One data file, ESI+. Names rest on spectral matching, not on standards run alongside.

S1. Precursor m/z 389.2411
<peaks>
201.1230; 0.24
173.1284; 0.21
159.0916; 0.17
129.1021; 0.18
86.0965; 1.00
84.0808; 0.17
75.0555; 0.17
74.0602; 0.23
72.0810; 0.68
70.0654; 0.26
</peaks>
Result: Likely formula C17H32N4O6 ([M+H]+, ion C17H33N4O6+). Class: Polypeptides. Retention 1.6 min.
Assigned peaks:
  70.0654 = C4H8N+
  72.0810 = C4H10N+
  74.0602 = C3H8NO+
  75.0555 = C2H7N2O+
  84.0808 = C5H10N+
  86.0965 = C5H12N+
  129.1021 = C6H13N2O+
  159.0916 = C10H11N2+
  173.1284 = C8H17N2O2+
  201.1230 = C9H17N2O3+

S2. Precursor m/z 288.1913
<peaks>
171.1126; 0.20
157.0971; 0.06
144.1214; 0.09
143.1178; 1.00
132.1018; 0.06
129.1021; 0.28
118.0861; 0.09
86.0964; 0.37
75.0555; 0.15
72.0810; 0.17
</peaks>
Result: Likely formula C13H25N3O4 ([M+H]+, ion C13H26N3O4+). Retention 1.6 min.
Assigned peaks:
  72.0810 = C4H10N+
  75.0555 = C2H7N2O+
  86.0964 = C5H12N+
  118.0861 = C5H12NO2+
  129.1021 = C6H13N2O+
  132.1018 = C6H14NO2+
  143.1178 = C7H15N2O+
  157.0971 = C7H13N2O2+
  171.1126 = C8H15N2O2+
Structure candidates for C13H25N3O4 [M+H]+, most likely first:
  Gly-Ile-Val, CCC(C)C(NC(=O)CN)C(=O)NC(C(=O)O)C(C)C 0.23
  Gly-Leu-Val, CC(C)CC(NC(=O)CN)C(=O)NC(C(=O)O)C(C)C 0.07
  none of these 0.70

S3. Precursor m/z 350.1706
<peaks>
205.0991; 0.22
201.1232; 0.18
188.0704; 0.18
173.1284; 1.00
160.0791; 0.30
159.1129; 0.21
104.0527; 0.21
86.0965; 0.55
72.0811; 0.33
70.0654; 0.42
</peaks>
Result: Ion formula C17H24N3O5+; adduct and structure open. This ion alone may not settle the call. Retention 1.7 min.
Assigned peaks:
  70.0654 = C4H8N+
  72.0811 = C4H10N+
  86.0965 = C5H12N+
  159.1129 = C7H15N2O2+
  173.1284 = C8H17N2O2+
  188.0704 = C11H10NO2+
  201.1232 = C9H17N2O3+

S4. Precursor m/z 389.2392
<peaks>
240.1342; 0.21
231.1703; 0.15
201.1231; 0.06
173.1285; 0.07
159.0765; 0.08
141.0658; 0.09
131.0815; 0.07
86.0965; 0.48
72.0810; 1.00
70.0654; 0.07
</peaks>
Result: Likely formula C17H32N4O6 ([M+H]+, ion C17H33N4O6+). Retention 1.8 min.
Assigned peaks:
  70.0654 = C4H8N+
  72.0810 = C4H10N+
  86.0965 = C5H12N+
  131.0815 = C5H11N2O2+
  141.0658 = C6H9N2O2+
  159.0765 = C6H11N2O3+
  173.1285 = C8H17N2O2+
  201.1231 = C9H17N2O3+
  231.1703 = C11H23N2O3+
  240.1342 = C11H18N3O3+

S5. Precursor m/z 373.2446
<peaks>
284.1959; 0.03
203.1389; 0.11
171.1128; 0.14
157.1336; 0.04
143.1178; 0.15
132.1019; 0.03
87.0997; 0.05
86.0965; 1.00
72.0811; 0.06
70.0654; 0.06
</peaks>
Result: Likely formula C17H32N4O5 ([M+H]+, ion C17H33N4O5+). Retention 2.0 min.
Assigned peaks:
  70.0654 = C4H8N+
  72.0811 = C4H10N+
  86.0965 = C5H12N+
  143.1178 = C7H15N2O+
  171.1128 = C8H15N2O2+
  203.1389 = C9H19N2O3+

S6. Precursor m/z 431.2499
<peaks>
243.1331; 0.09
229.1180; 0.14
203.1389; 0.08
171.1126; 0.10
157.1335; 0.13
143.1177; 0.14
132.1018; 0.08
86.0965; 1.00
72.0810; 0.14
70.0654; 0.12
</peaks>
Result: Likely formula C19H34N4O7 ([M+H]+, ion C19H35N4O7+). Retention 2.0 min.
Assigned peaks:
  70.0654 = C4H8N+
  72.0810 = C4H10N+
  86.0965 = C5H12N+
  132.1018 = C6H14NO2+
  143.1177 = C7H15N2O+
  157.1335 = C8H17N2O+
  171.1126 = C8H15N2O2+
  203.1389 = C9H19N2O3+
  229.1180 = C10H17N2O4+
  243.1331 = C11H19N2O4+

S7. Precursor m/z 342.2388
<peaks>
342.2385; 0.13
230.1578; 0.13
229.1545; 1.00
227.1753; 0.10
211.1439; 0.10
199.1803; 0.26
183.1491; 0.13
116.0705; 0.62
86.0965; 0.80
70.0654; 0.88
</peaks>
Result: Tentative: diprotin A (C17H31N3O4, [M+H]+), CCC(C)C(N)C(=O)N1CCCC1C(=O)NC(C(=O)O)C(C)CC, or a close isomer. Belongs to Carboxylic acids and derivatives. Retention 2.2 min.
Assigned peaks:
  70.0654 = C4H8N+
  86.0965 = C5H12N+
  116.0705 = C5H10NO2+
  183.1491 = C10H19N2O+
  211.1439 = C11H19N2O2+
  229.1545 = C11H21N2O3+
  342.2385 = C17H32N3O4+ precursor

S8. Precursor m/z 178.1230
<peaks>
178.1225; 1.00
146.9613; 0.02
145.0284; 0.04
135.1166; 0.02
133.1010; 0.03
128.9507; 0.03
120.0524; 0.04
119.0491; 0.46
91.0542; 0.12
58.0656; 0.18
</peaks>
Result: Ion formula C11H16NO+; adduct and structure open. Retention 2.2 min.
Assigned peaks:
  58.0656 = C3H8N+
  91.0542 = C7H7+ (loss of C4H9NO)
  119.0491 = C8H7O+ (loss of C3H9N)
  133.1010 = C10H13+ (loss of CH3NO)
  135.1166 = C10H15+ (loss of HNCO)
  178.1225 = C11H16NO+ precursor
Structure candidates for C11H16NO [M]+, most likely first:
  (3-formylphenyl)methyl-trimethylazanium, C[N+](C)(C)Cc1cccc(C=O)c1 0.34
  (2-formylphenyl)methyl-trimethylazanium, C[N+](C)(C)Cc1ccccc1C=O 0.27
  trimethyl(phenacyl)azanium, C[N+](C)(C)CC(=O)c1ccccc1 0.16
  (4-formylphenyl)methyl-trimethylazanium, C[N+](C)(C)Cc1ccc(C=O)cc1 0.04
  none of these 0.19

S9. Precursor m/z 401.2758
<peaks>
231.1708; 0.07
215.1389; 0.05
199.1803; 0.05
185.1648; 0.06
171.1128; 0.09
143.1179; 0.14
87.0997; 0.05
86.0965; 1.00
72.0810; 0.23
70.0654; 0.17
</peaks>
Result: Likely formula C19H36N4O5 ([M+H]+, ion C19H37N4O5+). Class: Polypeptides. Retention 2.4 min.
Assigned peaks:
  70.0654 = C4H8N+
  72.0810 = C4H10N+
  86.0965 = C5H12N+
  143.1179 = C7H15N2O+
  171.1128 = C8H15N2O2+
  185.1648 = C10H21N2O+
  199.1803 = C11H23N2O+
  215.1389 = C10H19N2O3+
  231.1708 = C11H23N2O3+

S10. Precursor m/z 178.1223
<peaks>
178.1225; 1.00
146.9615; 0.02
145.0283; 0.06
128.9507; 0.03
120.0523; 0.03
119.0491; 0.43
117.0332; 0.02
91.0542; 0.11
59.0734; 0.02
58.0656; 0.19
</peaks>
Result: Ion formula C11H16NO+; adduct and structure open. Retention 2.5 min.
Assigned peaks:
  58.0656 = C3H8N+
  91.0542 = C7H7+ (loss of C4H9NO)
  119.0491 = C8H7O+ (loss of C3H9N)
  178.1225 = C11H16NO+ precursor
Structure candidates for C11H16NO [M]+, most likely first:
  (3-formylphenyl)methyl-trimethylazanium, C[N+](C)(C)Cc1cccc(C=O)c1 0.34
  (2-formylphenyl)methyl-trimethylazanium, C[N+](C)(C)Cc1ccccc1C=O 0.27
  trimethyl(phenacyl)azanium, C[N+](C)(C)CC(=O)c1ccccc1 0.16
  (4-formylphenyl)methyl-trimethylazanium, C[N+](C)(C)Cc1ccc(C=O)cc1 0.04
  none of these 0.19

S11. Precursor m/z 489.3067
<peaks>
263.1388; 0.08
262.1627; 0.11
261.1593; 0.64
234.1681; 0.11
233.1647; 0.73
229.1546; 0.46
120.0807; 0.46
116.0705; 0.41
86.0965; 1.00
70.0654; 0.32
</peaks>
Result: Likely formula C26H40N4O5 ([M+H]+, ion C26H41N4O5+). Class: Polypeptides. Retention 3.0 min.
Assigned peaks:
  70.0654 = C4H8N+
  86.0965 = C5H12N+
  116.0705 = C5H10NO2+
  229.1546 = C11H21N2O3+
  233.1647 = C14H21N2O+
  261.1593 = C15H21N2O2+
  263.1388 = C14H19N2O3+
Structure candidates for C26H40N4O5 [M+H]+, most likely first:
  CCC(C)C(N)C(=O)NC(Cc1ccccc1)C(=O)NC(C(=O)N1CCCC1C(=O)O)C(C)CC (in silico) 0.09
  CCC(C)C(N)C(=O)NC(Cc1ccccc1)C(=O)NC(CC(C)C)C(=O)N1CCCC1C(=O)O (in silico) 0.03
  CCC(C)C(NC(=O)C(Cc1ccccc1)NC(=O)C(N)CC(C)C)C(=O)N1CCCC1C(=O)O (in silico) 0.03
  none of these 0.85

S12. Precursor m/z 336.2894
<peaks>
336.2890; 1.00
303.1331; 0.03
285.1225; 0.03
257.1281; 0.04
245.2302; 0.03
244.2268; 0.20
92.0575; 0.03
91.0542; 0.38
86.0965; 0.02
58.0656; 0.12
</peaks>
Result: Likely formula C21H38NO2 ([M]+, ion C21H38NO2+). Class: Benzene and substituted derivatives. Retention 3.0 min.
Assigned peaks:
  58.0656 = C3H8N+
  86.0965 = C5H12N+
  91.0542 = C7H7+
  244.2268 = C14H30NO2+ (loss of C7H8)
  336.2890 = C21H38NO2+ precursor
Structure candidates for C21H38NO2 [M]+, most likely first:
  C[N+](C)(CCCCCCCCCCC(O)CO)Cc1ccccc1 (in silico) 0.18
  none of these 0.82

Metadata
Species: Mus musculus
Instrument: Q Exactive
Sample: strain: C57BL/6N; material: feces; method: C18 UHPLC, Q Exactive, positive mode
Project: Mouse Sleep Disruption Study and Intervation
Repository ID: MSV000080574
